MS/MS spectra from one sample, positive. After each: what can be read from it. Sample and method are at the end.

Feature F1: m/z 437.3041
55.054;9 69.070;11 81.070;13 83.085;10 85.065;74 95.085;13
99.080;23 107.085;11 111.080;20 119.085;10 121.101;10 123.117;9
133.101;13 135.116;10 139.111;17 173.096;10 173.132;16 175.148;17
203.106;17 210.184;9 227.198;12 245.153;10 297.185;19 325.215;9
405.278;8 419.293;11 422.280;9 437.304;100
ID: Ion formula C29H41O3+; adduct and structure open. Eluted at 7.0 min.
Assigned peaks: 55.054 C4H7+; 69.070 C5H9+; 81.070 C6H9+; 83.085 C6H11+; 85.065 C5H9O+; 95.085 C7H11+; 99.080 C6H11O+; 107.085 C8H11+; 111.080 C7H11O+; 119.085 C9H11+; 121.101 C9H13+; 123.117 C9H15+; 133.101 C10H13+; 135.116 C10H15+; 139.111 C9H15O+; 173.096 C12H13O+; 173.132 C13H17+; 175.148 C13H19+; 203.106 C13H15O2+; 245.153 C16H21O2+; 297.185 C20H25O2+; 325.215 C22H29O2+; 405.278 C28H37O2+ (loss of CH4O); 419.293 C29H39O2+ (loss of H2O); 422.280 C28H38O3+•; 437.304 C29H41O3+ (precursor)

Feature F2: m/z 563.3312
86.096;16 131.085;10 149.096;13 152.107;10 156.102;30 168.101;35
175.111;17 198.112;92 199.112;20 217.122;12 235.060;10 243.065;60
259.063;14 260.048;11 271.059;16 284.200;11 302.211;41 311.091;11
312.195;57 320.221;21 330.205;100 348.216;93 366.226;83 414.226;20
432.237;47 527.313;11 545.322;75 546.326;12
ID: C30H47N2O8+; most likely C30H46N2O8 as [M+H]+. No structure assigned. Eluted at 4.9 min.
Assigned peaks: 86.096 C5H12N+; 131.085 C10H11+; 149.096 C10H13O+; 152.107 C9H14NO+; 156.102 C8H14NO2+; 168.101 C9H14NO2+; 175.111 C12H15O+; 198.112 C10H16NO3+; 199.112 C14H15O+; 217.122 C14H17O2+; 235.060 C12H11O5+; 243.065 C14H11O4+; 259.063 C17H9NO2+•; 271.059 C15H11O5+; 284.200 C19H26NO+; 302.211 C19H28NO2+; 312.195 C20H26NO2+; 320.221 C19H30NO3+; 330.205 C20H28NO3+; 348.216 C20H30NO4+; 366.226 C20H32NO5+; 414.226 C24H32NO5+; 432.237 C24H34NO6+; 545.322 C30H45N2O7+ (loss of H2O)

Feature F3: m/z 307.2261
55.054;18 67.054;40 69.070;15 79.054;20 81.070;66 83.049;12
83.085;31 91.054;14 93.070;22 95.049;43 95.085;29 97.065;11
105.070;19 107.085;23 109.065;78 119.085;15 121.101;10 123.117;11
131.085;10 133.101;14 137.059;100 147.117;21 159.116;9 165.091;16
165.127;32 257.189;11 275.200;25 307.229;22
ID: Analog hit: FA 18:3;O | [M+H-H2O]+ | delta +30.0106 | +CH2O. Ion formula C19H31O3+. The link is tentative. Eluted at 6.5 min.
Assigned peaks: 55.054 C4H7+; 67.054 C5H7+; 69.070 C5H9+; 79.054 C6H7+; 81.070 C6H9+; 83.049 C5H7O+; 83.085 C6H11+; 91.054 C7H7+; 93.070 C7H9+; 95.049 C6H7O+; 95.085 C7H11+; 97.065 C6H9O+; 105.070 C8H9+; 107.085 C8H11+; 109.065 C7H9O+; 119.085 C9H11+; 121.101 C9H13+; 123.117 C9H15+; 131.085 C10H11+; 133.101 C10H13+; 137.059 C8H9O2+; 147.117 C11H15+; 159.116 C12H15+; 165.127 C11H17O+; 307.229 C19H31O3+ (precursor)

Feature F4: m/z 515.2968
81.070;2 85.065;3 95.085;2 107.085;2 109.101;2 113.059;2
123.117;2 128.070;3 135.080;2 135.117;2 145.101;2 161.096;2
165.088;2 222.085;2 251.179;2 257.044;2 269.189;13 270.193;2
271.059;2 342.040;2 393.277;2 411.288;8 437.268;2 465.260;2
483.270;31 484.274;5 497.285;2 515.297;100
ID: C28H44NaO7+; most likely C28H44O7 as [M+Na]+. No structure assigned. Eluted at 5.1 min.
Assigned peaks: 81.070 C6H9+; 85.065 C5H9O+; 95.085 C7H11+; 107.085 C8H11+; 109.101 C8H13+; 113.059 C6H9O2+; 123.117 C9H15+; 135.080 C9H11O+; 135.117 C10H15+; 145.101 C11H13+; 161.096 C11H13O+; 165.088 C8H14NaO2+; 251.179 C19H23+; 269.189 C19H25O+; 393.277 C27H37O2+; 411.288 C27H39O3+; 437.268 C28H37O4+ (loss of H7NaO3); 483.270 C27H40NaO6+ (loss of CH4O); 497.285 C28H42NaO6+ (loss of H2O); 515.297 C28H44NaO7+ (precursor)

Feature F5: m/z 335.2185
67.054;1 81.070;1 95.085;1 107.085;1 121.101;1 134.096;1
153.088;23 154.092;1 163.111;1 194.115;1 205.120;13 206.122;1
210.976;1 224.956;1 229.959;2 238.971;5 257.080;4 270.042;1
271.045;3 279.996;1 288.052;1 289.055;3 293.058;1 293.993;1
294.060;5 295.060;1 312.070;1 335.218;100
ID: C18H32NaO4+; most likely C18H32O4 as [M+Na]+. No structure assigned. Eluted at 6.1 min.
Assigned peaks: 81.070 C6H9+; 95.085 C7H11+; 153.088 C7H14NaO2+; 205.120 C11H18NaO2+; 335.218 C18H32NaO4+ (precursor)

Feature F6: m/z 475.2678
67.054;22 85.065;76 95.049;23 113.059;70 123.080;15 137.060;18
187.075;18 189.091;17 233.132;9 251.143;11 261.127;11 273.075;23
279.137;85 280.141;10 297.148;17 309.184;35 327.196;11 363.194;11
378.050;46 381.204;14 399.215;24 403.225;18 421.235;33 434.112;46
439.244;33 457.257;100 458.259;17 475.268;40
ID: Tentative composition C27H39O7+. Eluted at 4.9 min.
Assigned peaks: 67.054 C5H7+; 85.065 C5H9O+; 95.049 C6H7O+; 113.059 C6H9O2+; 123.080 C8H11O+; 137.060 C8H9O2+; 187.075 C12H11O2+; 189.091 C12H13O2+; 233.132 C18H17+; 251.143 C18H19O+; 261.127 C19H17O+; 273.075 C15H13O5+; 297.148 C19H21O3+; 309.184 C21H25O2+; 327.196 C21H27O3+; 363.194 C24H27O3+; 381.204 C24H29O4+ (loss of C3H10O3); 399.215 C24H31O5+ (loss of C3H8O2); 403.225 C27H31O3+ (loss of H8O4); 421.235 C27H33O4+ (loss of 3 H2O); 457.257 C27H37O6+ (loss of H2O); 475.268 C27H39O7+ (precursor)

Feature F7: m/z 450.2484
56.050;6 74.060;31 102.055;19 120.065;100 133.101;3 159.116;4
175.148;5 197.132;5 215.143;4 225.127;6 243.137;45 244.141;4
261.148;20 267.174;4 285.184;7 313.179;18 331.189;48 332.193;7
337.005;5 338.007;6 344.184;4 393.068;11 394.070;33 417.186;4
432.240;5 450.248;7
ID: C24H36NO7+; most likely C24H35NO7 as [M+H]+. No structure assigned. Eluted at 5.1 min.
Assigned peaks: 56.050 C3H6N+; 74.060 C3H8NO+; 102.055 C4H8NO2+; 120.065 C4H10NO3+; 175.148 C13H19+; 197.132 C15H17+; 225.127 C16H17O+; 243.137 C16H19O2+; 261.148 C16H21O3+; 267.174 C19H23O+; 285.184 C19H25O2+; 313.179 C20H25O3+; 331.189 C20H27O4+; 344.184 C20H26NO4+; 450.248 C24H36NO7+ (precursor)

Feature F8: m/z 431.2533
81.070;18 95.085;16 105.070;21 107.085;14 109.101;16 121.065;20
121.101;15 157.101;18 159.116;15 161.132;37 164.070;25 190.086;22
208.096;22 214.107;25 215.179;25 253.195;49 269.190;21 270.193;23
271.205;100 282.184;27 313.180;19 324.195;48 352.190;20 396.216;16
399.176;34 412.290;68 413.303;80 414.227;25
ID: Ion formula C24H35N2O5+; adduct and structure open. Eluted at 5.2 min.
Assigned peaks: 81.070 C6H9+; 95.085 C7H11+; 105.070 C8H9+; 107.085 C8H11+; 109.101 C8H13+; 121.065 C8H9O+; 121.101 C9H13+; 157.101 C12H13+; 159.116 C12H15+; 161.132 C12H17+; 164.070 C9H10NO2+; 190.086 C11H12NO2+; 208.096 C11H14NO3+; 214.107 C10H16NO4+; 215.179 C16H23+; 253.195 C19H25+; 269.190 C19H25O+; 271.205 C19H27O+; 282.184 C19H24NO+; 313.180 C20H25O3+; 324.195 C21H26NO2+; 352.190 C22H26NO3+ (loss of C2H9NO2); 396.216 C24H30NO4+ (loss of H2O + NH3); 414.227 C24H32NO5+ (loss of NH3)

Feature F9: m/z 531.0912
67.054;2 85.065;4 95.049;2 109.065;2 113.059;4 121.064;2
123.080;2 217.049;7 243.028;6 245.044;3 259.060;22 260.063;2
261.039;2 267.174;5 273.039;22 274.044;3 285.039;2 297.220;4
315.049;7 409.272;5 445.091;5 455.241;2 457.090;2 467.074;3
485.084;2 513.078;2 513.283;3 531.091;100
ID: Ion formula C28H19O11+; adduct and structure open. Eluted at 5.1 min.
Assigned peaks: 67.054 C5H7+; 95.049 C6H7O+; 121.064 C8H9O+; 217.049 C12H9O4+; 243.028 C13H7O5+; 245.044 C13H9O5+; 259.060 C14H11O5+; 261.039 C13H9O6+; 273.039 C14H9O6+; 285.039 C15H9O6+; 315.049 C16H11O7+; 445.091 C25H17O8+ (loss of C3H2O3); 457.090 C26H17O8+ (loss of C2H2O3); 467.074 C27H15O8+ (loss of CH2O2 + H2O); 485.084 C27H17O9+ (loss of CH2O2); 531.091 C28H19O11+ (precursor)

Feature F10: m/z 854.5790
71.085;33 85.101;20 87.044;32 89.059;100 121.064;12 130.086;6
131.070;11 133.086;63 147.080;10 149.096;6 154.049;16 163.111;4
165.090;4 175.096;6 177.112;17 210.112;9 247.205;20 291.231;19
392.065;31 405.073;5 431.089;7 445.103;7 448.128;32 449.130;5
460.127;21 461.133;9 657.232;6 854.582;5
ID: Ion formula C43H84NO15+; adduct and structure open. Eluted at 7.0 min.
Assigned peaks: 71.085 C5H11+; 85.101 C6H13+; 87.044 C4H7O2+; 89.059 C4H9O2+; 121.064 C8H9O+; 131.070 C6H11O3+; 133.086 C6H13O3+; 147.080 C10H11O+; 149.096 C10H13O+; 154.049 C7H8NO3+; 163.111 C11H15O+; 165.090 C10H13O2+; 175.096 C8H15O4+; 177.112 C8H17O4+; 210.112 C11H16NO3+; 247.205 C17H27O+; 291.231 C19H31O2+; 392.065 C10H18NO15+; 448.128 C14H26NO15+; 460.127 C15H26NO15+; 854.582 C43H84NO15+ (precursor)

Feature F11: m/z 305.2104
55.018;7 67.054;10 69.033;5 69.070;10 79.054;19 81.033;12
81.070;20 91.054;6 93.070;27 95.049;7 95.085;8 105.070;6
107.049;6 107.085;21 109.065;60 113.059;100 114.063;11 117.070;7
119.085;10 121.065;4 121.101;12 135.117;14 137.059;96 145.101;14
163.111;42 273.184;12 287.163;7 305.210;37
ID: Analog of Nandrolone (CC12CCC3C4CCC(=O)C=C4CCC3C1CCC2O); mass difference +30.0106, +CH2O. So [M+H]+ of C19H28O3. The link is tentative. Eluted at 6.2 min.
Assigned peaks: 55.018 C3H3O+; 67.054 C5H7+; 69.070 C5H9+; 79.054 C6H7+; 81.070 C6H9+; 91.054 C7H7+; 93.070 C7H9+; 95.085 C7H11+; 105.070 C8H9+; 107.049 C7H7O+; 107.085 C8H11+; 109.065 C7H9O+; 113.059 C6H9O2+; 117.070 C9H9+; 119.085 C9H11+; 121.065 C8H9O+; 121.101 C9H13+; 135.117 C10H15+; 137.059 C8H9O2+; 145.101 C11H13+; 163.111 C11H15O+; 305.210 C19H29O3+ (precursor)

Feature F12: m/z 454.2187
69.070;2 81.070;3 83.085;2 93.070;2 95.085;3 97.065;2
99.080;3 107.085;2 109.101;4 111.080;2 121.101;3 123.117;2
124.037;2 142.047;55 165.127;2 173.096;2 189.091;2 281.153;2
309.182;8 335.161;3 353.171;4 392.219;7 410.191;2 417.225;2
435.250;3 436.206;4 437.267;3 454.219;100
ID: C24H33NNaO6+; most likely C24H33NO6 as [M+Na]+. No structure assigned. Eluted at 5.5 min.
Assigned peaks: 81.070 C6H9+; 95.085 C7H11+; 99.080 C6H11O+; 107.085 C8H11+; 109.101 C8H13+; 121.101 C9H13+; 142.047 C4H9NNaO3+; 309.182 C19H26NaO2+; 335.161 C20H24NaO3+; 353.171 C20H26NaO4+; 392.219 C23H31NNaO3+ (loss of CH2O3); 417.225 C24H33O6+ (loss of NNa); 454.219 C24H33NNaO6+ (precursor)

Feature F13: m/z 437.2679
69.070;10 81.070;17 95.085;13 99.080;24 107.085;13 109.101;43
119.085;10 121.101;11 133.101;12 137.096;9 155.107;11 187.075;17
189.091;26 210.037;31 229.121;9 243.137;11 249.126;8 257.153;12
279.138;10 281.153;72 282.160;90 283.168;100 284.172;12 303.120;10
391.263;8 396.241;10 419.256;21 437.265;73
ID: Ion formula C28H37O4+; adduct and structure open. Eluted at 6.1 min.
Assigned peaks: 69.070 C5H9+; 81.070 C6H9+; 95.085 C7H11+; 99.080 C6H11O+; 107.085 C8H11+; 109.101 C8H13+; 119.085 C9H11+; 121.101 C9H13+; 133.101 C10H13+; 137.096 C9H13O+; 155.107 C9H15O2+; 187.075 C12H11O2+; 189.091 C12H13O2+; 229.121 C15H17O2+; 243.137 C16H19O2+; 249.126 C18H17O+; 257.153 C17H21O2+; 279.138 C19H19O2+; 281.153 C19H21O2+; 282.160 C19H22O2+•; 283.168 C19H23O2+; 391.263 C27H35O2+ (loss of CH2O2); 419.256 C28H35O3+ (loss of H2O); 437.265 C28H37O4+ (precursor)

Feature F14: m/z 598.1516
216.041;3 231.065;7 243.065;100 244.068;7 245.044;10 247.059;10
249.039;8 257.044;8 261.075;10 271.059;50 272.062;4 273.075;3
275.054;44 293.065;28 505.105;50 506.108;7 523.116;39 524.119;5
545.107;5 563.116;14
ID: C29H28NO13+; most likely C29H24O13 as [M+NH4]+. No structure assigned. Eluted at 4.9 min.
Assigned peaks: 231.065 C13H11O4+; 243.065 C14H11O4+; 245.044 C13H9O5+; 247.059 C13H11O5+; 249.039 C12H9O6+; 257.044 C14H9O5+; 261.075 C14H13O5+; 271.059 C15H11O5+; 275.054 C14H11O6+; 293.065 C14H13O7+; 545.107 C29H21O11+ (loss of 2 H2O + NH3); 563.116 C29H23O12+ (loss of H2O + NH3)

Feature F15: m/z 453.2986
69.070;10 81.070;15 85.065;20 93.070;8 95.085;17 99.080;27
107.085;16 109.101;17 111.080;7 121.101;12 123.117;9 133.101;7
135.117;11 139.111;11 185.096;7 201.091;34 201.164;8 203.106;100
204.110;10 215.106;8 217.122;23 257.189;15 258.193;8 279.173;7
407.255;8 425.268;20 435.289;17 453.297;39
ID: Ion formula C29H41O4+; adduct and structure open. Eluted at 6.7 min.
Assigned peaks: 69.070 C5H9+; 81.070 C6H9+; 85.065 C5H9O+; 93.070 C7H9+; 95.085 C7H11+; 99.080 C6H11O+; 107.085 C8H11+; 109.101 C8H13+; 111.080 C7H11O+; 121.101 C9H13+; 123.117 C9H15+; 133.101 C10H13+; 135.117 C10H15+; 139.111 C9H15O+; 185.096 C13H13O+; 201.091 C13H13O2+; 201.164 C15H21+; 203.106 C13H15O2+; 215.106 C14H15O2+; 217.122 C14H17O2+; 257.189 C18H25O+; 279.173 C20H23O+; 425.268 C27H37O4+ (loss of C2H4); 435.289 C29H39O3+ (loss of H2O); 453.297 C29H41O4+ (precursor)

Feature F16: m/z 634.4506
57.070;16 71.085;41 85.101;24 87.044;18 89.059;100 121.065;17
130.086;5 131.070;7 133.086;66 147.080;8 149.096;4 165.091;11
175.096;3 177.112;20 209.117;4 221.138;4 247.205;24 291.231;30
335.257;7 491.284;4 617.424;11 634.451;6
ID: Ion formula C33H64NO10+; adduct and structure open. Eluted at 7.0 min.
Assigned peaks: 57.070 C4H9+; 71.085 C5H11+; 85.101 C6H13+; 87.044 C4H7O2+; 89.059 C4H9O2+; 121.065 C8H9O+; 131.070 C6H11O3+; 133.086 C6H13O3+; 147.080 C10H11O+; 149.096 C10H13O+; 165.091 C10H13O2+; 177.112 C8H17O4+; 209.117 C12H17O3+; 247.205 C17H27O+; 291.231 C19H31O2+; 335.257 C21H35O3+; 617.424 C33H61O10+ (loss of NH3); 634.451 C33H64NO10+ (precursor)

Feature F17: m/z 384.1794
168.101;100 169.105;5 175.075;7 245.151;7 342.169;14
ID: Tentative composition C22H26NO5+. This ion alone may not settle the call. Eluted at 4.9 min.
Assigned peaks: 168.101 C9H14NO2+; 175.075 C11H11O2+; 342.169 C20H24NO4+ (loss of C2H2O)

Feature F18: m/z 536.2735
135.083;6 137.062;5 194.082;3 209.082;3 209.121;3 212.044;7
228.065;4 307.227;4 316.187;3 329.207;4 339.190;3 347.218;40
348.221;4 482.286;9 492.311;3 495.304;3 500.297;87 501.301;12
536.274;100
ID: C27H44ClNNaO6+; most likely C27H44ClNO6 as [M+Na]+. No structure assigned. Eluted at 6.8 min.
Assigned peaks: 212.044 C8H12ClNNaO2+; 228.065 C13H10NO3+; 307.227 C19H31O3+; 329.207 C19H30NaO3+; 347.218 C19H32NaO4+; 500.297 C27H43NNaO6+ (loss of HCl); 536.274 C27H44ClNNaO6+ (precursor)

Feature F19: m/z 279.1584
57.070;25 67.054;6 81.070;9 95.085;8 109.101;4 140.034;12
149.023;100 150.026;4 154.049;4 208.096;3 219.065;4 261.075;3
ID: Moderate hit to Dibutyl phthalate, CCCCOC(=O)c1ccccc1C(=O)OCCCC; C16H22O4 as [M+H]+. The formula is firmer than the structure. The isomer O=C1CCC2(CC1)OOC1(O2)C2CC3CC(C2)CC1C3 fits about as well. Eluted at 6.9 min.
Assigned peaks: 57.070 C4H9+; 67.054 C5H7+; 81.070 C6H9+; 95.085 C7H11+; 109.101 C8H13+; 149.023 C8H5O3+

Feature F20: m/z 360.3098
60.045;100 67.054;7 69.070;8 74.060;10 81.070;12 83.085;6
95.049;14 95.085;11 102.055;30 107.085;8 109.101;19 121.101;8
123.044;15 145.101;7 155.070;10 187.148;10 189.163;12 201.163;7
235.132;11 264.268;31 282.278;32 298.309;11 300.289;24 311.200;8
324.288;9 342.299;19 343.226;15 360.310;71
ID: Ion formula C20H42NO4+; adduct and structure open. Eluted at 6.3 min.
Assigned peaks: 60.045 C2H6NO+; 67.054 C5H7+; 69.070 C5H9+; 74.060 C3H8NO+; 81.070 C6H9+; 83.085 C6H11+; 95.049 C6H7O+; 95.085 C7H11+; 102.055 C4H8NO2+; 107.085 C8H11+; 109.101 C8H13+; 121.101 C9H13+; 123.044 C7H7O2+; 145.101 C11H13+; 155.070 C8H11O3+; 187.148 C14H19+; 189.163 C14H21+; 264.268 C18H34N+ (loss of C2H8O4); 282.278 C18H36NO+ (loss of C2H6O3); 298.309 C19H40NO+ (loss of CH2O3); 300.289 C18H38NO2+ (loss of C2H4O2); 324.288 C20H38NO2+ (loss of 2 H2O); 342.299 C20H40NO3+ (loss of H2O); 360.310 C20H42NO4+ (precursor)

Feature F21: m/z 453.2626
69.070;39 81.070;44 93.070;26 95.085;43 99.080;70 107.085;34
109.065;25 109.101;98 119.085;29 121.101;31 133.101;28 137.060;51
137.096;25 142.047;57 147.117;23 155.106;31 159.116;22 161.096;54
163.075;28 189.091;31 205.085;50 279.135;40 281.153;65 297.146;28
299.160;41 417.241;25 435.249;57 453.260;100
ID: Ion formula C28H37O5+; adduct and structure open. Eluted at 5.9 min.
Assigned peaks: 69.070 C5H9+; 81.070 C6H9+; 93.070 C7H9+; 95.085 C7H11+; 99.080 C6H11O+; 107.085 C8H11+; 109.065 C7H9O+; 109.101 C8H13+; 119.085 C9H11+; 121.101 C9H13+; 133.101 C10H13+; 137.060 C8H9O2+; 137.096 C9H13O+; 147.117 C11H15+; 155.106 C9H15O2+; 159.116 C12H15+; 161.096 C11H13O+; 163.075 C10H11O2+; 189.091 C12H13O2+; 205.085 C12H13O3+; 281.153 C19H21O2+; 417.241 C28H33O3+ (loss of 2 H2O); 453.260 C28H37O5+ (precursor)

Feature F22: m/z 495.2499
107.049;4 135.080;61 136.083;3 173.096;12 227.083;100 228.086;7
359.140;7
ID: C27H40ClO6+; most likely C27H39ClO6 as [M+H]+. No structure assigned. Eluted at 6.6 min.
Assigned peaks: 135.080 C9H11O+; 173.096 C12H13O+; 227.083 C12H16ClO2+
Candidates for C27H39ClO6 [M+H]+, with the chance of each: CCCCOCCOCC(O)COc1ccc(C(C)(C)c2ccc(OCC(O)CCl)cc2)cc1 (in silico) (0.22); other (0.78)

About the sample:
Organism: Alternaria
MS platform: Q Exactive
Sample: extract: ethyl acetate; time: 3 weeks; method: C18 reverse phase, positive ESI, Q Exactive; material: fungal culture extract
Data set: Chemical and Genetic Fungal Diversity
Keywords: LCMS, ALTERNARIA
